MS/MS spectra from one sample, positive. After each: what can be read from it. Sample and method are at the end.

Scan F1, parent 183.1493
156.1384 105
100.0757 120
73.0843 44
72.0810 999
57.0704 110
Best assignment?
Ion formula C10H19N2O+; adduct and structure open. (p = 1.00). RT = 2.5 min.
Annotated peaks: 156.1384 = C9H18NO+ loss of HCN | 100.0757 = C5H10NO+ loss of C5H9N | 72.0810 = C4H10N+ | 57.0704 = C4H9+

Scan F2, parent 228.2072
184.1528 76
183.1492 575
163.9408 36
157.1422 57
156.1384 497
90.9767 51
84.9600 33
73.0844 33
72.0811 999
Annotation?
Ion formula C12H26N3O+; adduct and structure open. (p = 0.92). RT = 2.5 min.
Annotated peaks: 183.1492 = C10H19N2O+ loss of C2H7N | 156.1384 = C9H18NO+ loss of C3H8N2 | 72.0811 = C4H10N+

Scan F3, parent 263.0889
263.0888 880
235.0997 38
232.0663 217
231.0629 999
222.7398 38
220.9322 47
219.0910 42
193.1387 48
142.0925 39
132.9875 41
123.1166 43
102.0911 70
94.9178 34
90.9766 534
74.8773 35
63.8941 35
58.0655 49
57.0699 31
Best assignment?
Ion C12H16NaO5+, likely [M+Na]+ of C12H16O5; structure open. (p = 0.95). RT = 2.5 min.
Annotated peaks: 263.0888 = C12H16NaO5+ (precursor) | 231.0629 = C11H12NaO4+ loss of CH4O | 123.1166 = C9H15+

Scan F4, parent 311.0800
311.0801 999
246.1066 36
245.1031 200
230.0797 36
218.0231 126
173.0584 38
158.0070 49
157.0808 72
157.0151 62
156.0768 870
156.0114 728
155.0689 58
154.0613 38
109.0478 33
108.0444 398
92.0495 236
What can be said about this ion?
Level 2: Sulfadimethoxine | C12H14N4O4S | [M+H]+ | COc1cc(NS(=O)(=O)c2ccc(N)cc2)nc(OC)n1 Ambiguous: Sulfadoxine (COc1ncnc(NS(=O)(=O)c2ccc(N)cc2)c1OC) fits too. RT = 2.6 min.
Annotated peaks: 311.0801 = C12H15N4O4S+ (precursor) | 245.1031 = C12H13N4O2+ loss of H2O2S | 218.0231 = C6H8N3O4S+ loss of C6H7N | 156.0768 = C6H10N3O2+ | 156.0114 = C6H6NO2S+ | 154.0613 = C6H8N3O2+ | 108.0444 = C6H6NO+ | 92.0495 = C6H6N+

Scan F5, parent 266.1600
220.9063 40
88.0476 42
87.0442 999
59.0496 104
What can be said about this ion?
Ion C11H24NO6+, likely [M+NH4]+ of C11H20O6; structure open. (p = 0.93). RT = 2.7 min.
Annotated peaks: 87.0442 = C4H7O2+ | 59.0496 = C3H7O+

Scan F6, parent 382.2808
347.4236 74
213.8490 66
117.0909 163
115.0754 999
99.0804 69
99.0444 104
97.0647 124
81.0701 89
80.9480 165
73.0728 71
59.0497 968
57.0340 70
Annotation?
Ion C18H40NO7+, likely [M+NH4]+ of C18H36O7; structure open. (p = 0.96). RT = 2.7 min.
Annotated peaks: 117.0909 = C6H13O2+ | 115.0754 = C6H11O2+ | 99.0804 = C6H11O+ | 99.0444 = C5H7O2+ | 97.0647 = C6H9O+ | 81.0701 = C6H9+ | 59.0497 = C3H7O+ | 57.0340 = C3H5O+

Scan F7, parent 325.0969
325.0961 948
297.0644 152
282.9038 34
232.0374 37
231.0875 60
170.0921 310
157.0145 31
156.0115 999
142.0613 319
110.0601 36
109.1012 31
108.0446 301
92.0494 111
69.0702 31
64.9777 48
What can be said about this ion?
Level 3: related to the [M+H]+ ion of sulfacytine, CCn1ccc(NS(=O)(=O)c2ccc(N)cc2)nc1=O, with +CH2O (+30.0106 Da). Ion C13H17N4O4S+, neutral C13H16N4O4S. The scaffold is a hypothesis. RT = 2.8 min.
Annotated peaks: 325.0961 = C13H17N4O4S+ (precursor) | 170.0921 = C7H12N3O2+ | 156.0115 = C6H6NO2S+ | 142.0613 = C5H8N3O2+ | 110.0601 = C6H8NO+ | 108.0446 = C6H6NO+ | 92.0494 = C6H6N+

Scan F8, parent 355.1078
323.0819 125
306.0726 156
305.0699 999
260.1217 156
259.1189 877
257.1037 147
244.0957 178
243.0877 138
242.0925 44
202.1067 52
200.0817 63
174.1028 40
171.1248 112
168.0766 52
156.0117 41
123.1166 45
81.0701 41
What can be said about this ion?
Ion C14H19N4O5S+, likely [M+H]+ of C14H18N4O5S; structure open. (p = 0.96). RT = 2.9 min.
Annotated peaks: 323.0819 = C13H15N4O4S+ loss of CH4O | 305.0699 = C13H13N4O3S+ loss of CH6O2 | 259.1189 = C13H15N4O2+ loss of CH4O3S | 257.1037 = C13H13N4O2+ loss of CH6O3S | 244.0957 = C12H12N4O2+• | 243.0877 = C12H11N4O2+ | 242.0925 = C13H12N3O2+ | 202.1067 = C9H16NO4+ | 200.0817 = C11H10N3O+ | 174.1028 = C10H12N3+ | 171.1248 = C7H15N4O+ | 168.0766 = C7H10N3O2+ | 156.0117 = C6H6NO2S+ | 123.1166 = C9H15+ | 81.0701 = C6H9+

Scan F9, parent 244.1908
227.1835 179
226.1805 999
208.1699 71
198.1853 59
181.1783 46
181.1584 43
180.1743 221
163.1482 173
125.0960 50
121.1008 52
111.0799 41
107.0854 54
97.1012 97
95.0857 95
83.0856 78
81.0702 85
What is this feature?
Ion C13H26NO3+, likely [M+H]+ of C13H25NO3; structure open. (p = 0.92). RT = 2.9 min.
Annotated peaks: 226.1805 = C13H24NO2+ loss of H2O | 208.1699 = C13H22NO+ loss of 2 H2O | 198.1853 = C12H24NO+ loss of CH2O2 | 181.1584 = C12H21O+ loss of CH5NO2 | 180.1743 = C12H22N+ loss of CH2O2 + H2O | 163.1482 = C12H19+ loss of CH7NO3 | 125.0960 = C8H13O+ | 121.1008 = C9H13+ | 111.0799 = C7H11O+ | 107.0854 = C8H11+ | 97.1012 = C7H13+ | 95.0857 = C7H11+ | 83.0856 = C6H11+ | 81.0702 = C6H9+
Ranked candidates for C13H25NO3 [M+H]+: 0.08 13-amino-13-oxotridecanoic acid, NC(=O)CCCCCCCCCCCC(=O)O (in silico) | 0.05 N-Undecanoylglycine, CCCCCCCCCCC(=O)NCC(=O)O | 0.04 NCCCC(=O)CCCCCCCCC(=O)O (in silico) | 0.83 something else

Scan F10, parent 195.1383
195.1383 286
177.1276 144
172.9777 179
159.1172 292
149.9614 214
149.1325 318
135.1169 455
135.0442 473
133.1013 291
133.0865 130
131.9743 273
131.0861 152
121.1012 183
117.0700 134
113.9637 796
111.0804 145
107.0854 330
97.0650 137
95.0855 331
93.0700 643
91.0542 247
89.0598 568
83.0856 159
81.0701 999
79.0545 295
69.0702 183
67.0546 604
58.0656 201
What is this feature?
Ion formula C12H19O2+; adduct and structure open. (p = 1.00). RT = 3.0 min.
Annotated peaks: 195.1383 = C12H19O2+ (precursor) | 177.1276 = C12H17O+ loss of H2O | 159.1172 = C12H15+ loss of 2 H2O | 149.1325 = C11H17+ loss of CH2O2 | 135.1169 = C10H15+ loss of C2H4O2 | 133.1013 = C10H13+ loss of C2H6O2 | 131.0861 = C10H11+ loss of C2H8O2 | 121.1012 = C9H13+ loss of C3H6O2 | 117.0700 = C9H9+ loss of C3H10O2 | 111.0804 = C7H11O+ loss of C5H8O | 107.0854 = C8H11+ loss of C4H8O2 | 97.0650 = C6H9O+ loss of C6H10O | 95.0855 = C7H11+ | 93.0700 = C7H9+ | 91.0542 = C7H7+ | 83.0856 = C6H11+ | 81.0701 = C6H9+ | 79.0545 = C6H7+ | 69.0702 = C5H9+ | 67.0546 = C5H7+

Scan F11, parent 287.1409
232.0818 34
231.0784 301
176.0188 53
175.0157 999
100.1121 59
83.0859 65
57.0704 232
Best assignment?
Ion C14H24O4P+, likely [M+H]+ of C14H23O4P; structure open. (p = 0.98). RT = 3.1 min.
Annotated peaks: 231.0784 = C10H16O4P+ loss of C4H8 | 175.0157 = C6H8O4P+ | 83.0859 = C6H11+ | 57.0704 = C4H9+
Ranked candidates for C14H23O4P [M+H]+: 0.30 (2,4-ditert-butylphenyl) dihydrogen phosphate, CC(C)(C)c1ccc(OP(=O)(O)O)c(C(C)(C)C)c1 | 0.20 (3,5-ditert-butylphenyl) dihydrogen phosphate, CC(C)(C)c1cc(OP(=O)(O)O)cc(C(C)(C)C)c1 | 0.50 something else

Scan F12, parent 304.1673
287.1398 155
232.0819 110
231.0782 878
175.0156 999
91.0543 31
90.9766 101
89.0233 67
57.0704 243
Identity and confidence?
Ion C14H27NO4P+, likely [M+NH4]+ of C14H23O4P; structure open. (p = 0.96). RT = 3.1 min.
Annotated peaks: 287.1398 = C14H24O4P+ loss of NH3 | 231.0782 = C10H16O4P+ loss of C4H11N | 175.0156 = C6H8O4P+ | 57.0704 = C4H9+
Ranked candidates for C14H23O4P [M+NH4]+: 0.10 dibutyl phenyl phosphate, CCCCOP(=O)(OCCCC)Oc1ccccc1 | 0.09 (2,4-ditert-butylphenyl) dihydrogen phosphate, CC(C)(C)c1ccc(OP(=O)(O)O)c(C(C)(C)C)c1 | 0.05 (3,5-ditert-butylphenyl) dihydrogen phosphate, CC(C)(C)c1cc(OP(=O)(O)O)cc(C(C)(C)C)c1 | 0.76 something else

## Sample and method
Acquired on: Q Exactive
Study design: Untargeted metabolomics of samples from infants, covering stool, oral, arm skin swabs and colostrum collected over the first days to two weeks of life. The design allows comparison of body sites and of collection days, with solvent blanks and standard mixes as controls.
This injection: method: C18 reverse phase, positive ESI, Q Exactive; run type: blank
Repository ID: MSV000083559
